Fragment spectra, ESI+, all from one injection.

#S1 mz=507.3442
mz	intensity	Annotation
87.0555	0.19	C3H7N2O+
95.0855	0.08	C7H11+
133.0611	1.00	C4H9N2O3+
147.1171	0.08	C11H15+
149.1327	0.09	C11H17+
201.1645	0.09	C15H21+
321.2582	0.11
339.2683	0.17	C24H35O+
454.2957	0.12	C28H40NO4+
471.3218	0.19	C28H43N2O4+
Call: Formula C28H46N2O6, ion [M+H]+. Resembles Asn-UDCA (CC(CCC(=O)NC(CC(N)=O)C(=O)O)C1CCC2C3C(O)CC4CC(O)CCC4(C)C3CCC12C) but not peak for peak; possibly an isomer. The spectrum does not separate it from Asn-HDCA (CC(CCC(=O)NC(CC(N)=O)C(=O)O)C1CCC2C3CC(O)C4CC(O)CCC4(C)C3CCC12C). tR 4.1 min.

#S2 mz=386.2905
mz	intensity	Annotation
60.0813	0.15	C3H10N+
81.0701	0.10	C6H9+
85.0286	1.00	C4H5O2+
95.0856	0.13	C7H11+
107.0857	0.08	C8H11+
109.1014	0.10	C8H13+
157.0497	0.10	C7H9O4+
197.1906	0.43	C13H25O+
225.1851	0.23	C14H25O2+
386.2907	1.00	C21H40NO5+ (precursor)
Call: Lipid: CAR 14:1;O (C21H39NO5, [M+H]+). tR 4.2 min.

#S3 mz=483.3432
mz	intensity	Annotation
76.0396	0.26	C2H6NO2+
158.0813	0.19	C7H12NO3+ (piece *C(C)CCC(=O)NCC(=O)O)
209.1328	0.21	C16H17+
227.1431	0.17	C16H19O+
319.2422	0.38	C24H31+
337.2528	0.62	C24H33O+
338.2562	0.17
412.2849	1.00	C26H38NO3+
413.2880	0.31
430.2955	0.40	C26H40NO4+
Call: [M+NH4]+ of glycocholic acid (C26H43NO6); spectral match. CC(CCC(=O)NCC(=O)O)C1CCC2C3C(O)CC4CC(O)CCC4(C)C3CC(O)C12C. tR 3.9 min.

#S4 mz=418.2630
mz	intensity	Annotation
81.0701	0.25	C6H9+
95.0856	0.46	C7H11+
109.1014	0.25	C8H13+
122.0273	1.00	C3H8NO2S+
133.1015	0.23	C10H13+
155.1068	0.28	C9H15O2+
161.1326	0.67	C12H17+
173.1174	0.47	C9H17O3+
179.1433	0.59	C12H19O+
201.1124	0.24	C10H17O4+
Call: C21H40NO5S+; most likely C21H39NO5S as [M+H]+. No structure assigned. Confidence 0.90. tR 3.9 min.

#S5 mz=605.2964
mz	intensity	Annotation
148.0760	0.23	C9H10NO+
166.0865	1.00	C9H12NO2+
167.0898	0.11
180.1022	0.27	C10H14NO2+
273.1595	0.05	C16H21N2O2+
285.1237	0.04
289.1549	0.09	C16H21N2O3+
291.1705	0.10	C16H23N2O3+
301.1550	0.06	C17H21N2O3+
303.1704	0.07	C17H23N2O3+
Call: The ion is C33H41N4O7+. Likely class: Tetrapyrroles and derivatives. Confidence 0.93. tR 3.9 min.

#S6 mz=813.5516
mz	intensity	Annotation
243.1380	0.12	C16H19O2+
245.1537	0.14	C16H21O2+
253.1589	0.14	C18H21O+
271.1693	0.26	C18H23O2+
317.2265	0.16	C24H29+
335.2372	0.42	C24H31O+
353.2478	1.00	C24H33O2+
354.2512	0.26
371.2583	0.41	C24H35O3+
389.2688	0.38	C24H37O4+
Call: The ion is C48H77O10+. Likely class: Steroids and steroid derivatives. Confidence 1.00. tR 4.0 min.

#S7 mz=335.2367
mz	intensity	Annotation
95.0856	0.14	C7H11+
199.1488	0.13	C15H19+
209.1330	0.99	C16H17+
210.1364	0.19
227.1433	0.78	C16H19O+
235.1481	0.16	C18H19+
253.1591	0.24	C18H21O+
317.2268	0.64	C24H29+
318.2298	0.14
335.2373	1.00	C24H31O+ (precursor)
Call: Tentative composition C24H31O+. Possibly formed in the source. Confidence 0.85. tR 4.0 min.

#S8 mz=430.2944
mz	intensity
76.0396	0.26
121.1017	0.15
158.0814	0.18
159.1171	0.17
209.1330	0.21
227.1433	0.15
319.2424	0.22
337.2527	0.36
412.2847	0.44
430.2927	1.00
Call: Not annotated. tR 3.9 min.

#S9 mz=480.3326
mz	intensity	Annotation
106.0501	0.51
109.1014	0.18	C8H13+
159.1167	0.30	C12H15+
253.1954	0.18	C19H25+
281.2268	0.21
409.2742	1.00	C27H37O3+
410.2778	0.35
427.2843	0.25	C27H39O4+
428.2881	0.18
444.3112	0.26	C27H42NO4+
Call: The ion is C27H46NO6+. Confidence 0.92. tR 4.2 min.

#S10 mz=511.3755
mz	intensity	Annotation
58.0656	0.36	C3H8N+
104.0708	0.73	C4H10NO2+
186.1130	0.26	C9H16NO3+
209.1328	0.31	C16H17+
319.2426	0.37
337.2525	0.74
338.2563	0.23
440.3162	1.00	C28H42NO3+
441.3188	0.32
458.3268	0.39	C28H44NO4+
Call: Level 3: related to the [M+NH4]+ ion of Val-CA, CC(C)C(NC(=O)CCC(C)C1CCC2C3C(O)CC4CC(O)CCC4(C)C3CC(O)C12C)C(=O)O, with -CH2 (-14.0157 Da). That gives C28H47NO6 ([M+NH4]+). Treat the relationship as a lead only. tR 4.1 min.

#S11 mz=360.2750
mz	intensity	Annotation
60.0812	0.10	C3H10N+
74.0967	0.08	C4H12N+
85.0286	1.00	C4H5O2+
86.0318	0.04
86.0965	0.04	C5H12N+
103.0390	0.04	C4H7O3+
145.0497	0.09	C6H9O4+
288.1586	0.04
341.2475	0.05
360.2748	0.53	C19H38NO5+ (precursor)
Call: Lipid: CAR 12:0;O (C19H37NO5, [M+H]+). tR 4.0 min.

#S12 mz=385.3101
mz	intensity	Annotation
60.0813	0.21
69.0702	0.11	C5H9+
81.0700	0.12	C6H9+
85.0285	1.00	C4H5O2+
95.0856	0.24	C7H11+
109.1013	0.14	C8H13+
147.1171	0.11	C11H15+
197.1905	0.42	C13H25O+
225.1850	0.19	C14H25O2+
385.3105	0.23	C26H41O2+ (precursor)
Call: The ion is C26H41O2+. Confidence 1.00. tR 4.2 min.

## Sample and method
Sample origin: Homo sapiens
MS platform: Q Exactive
Preparation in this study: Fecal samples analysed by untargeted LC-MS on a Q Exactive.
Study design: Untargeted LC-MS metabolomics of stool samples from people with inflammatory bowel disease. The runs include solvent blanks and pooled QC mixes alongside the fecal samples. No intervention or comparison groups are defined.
Clinical group: inflammatory bowel disease
Material: feces
Project: IBD Stool Samples Metabolomics
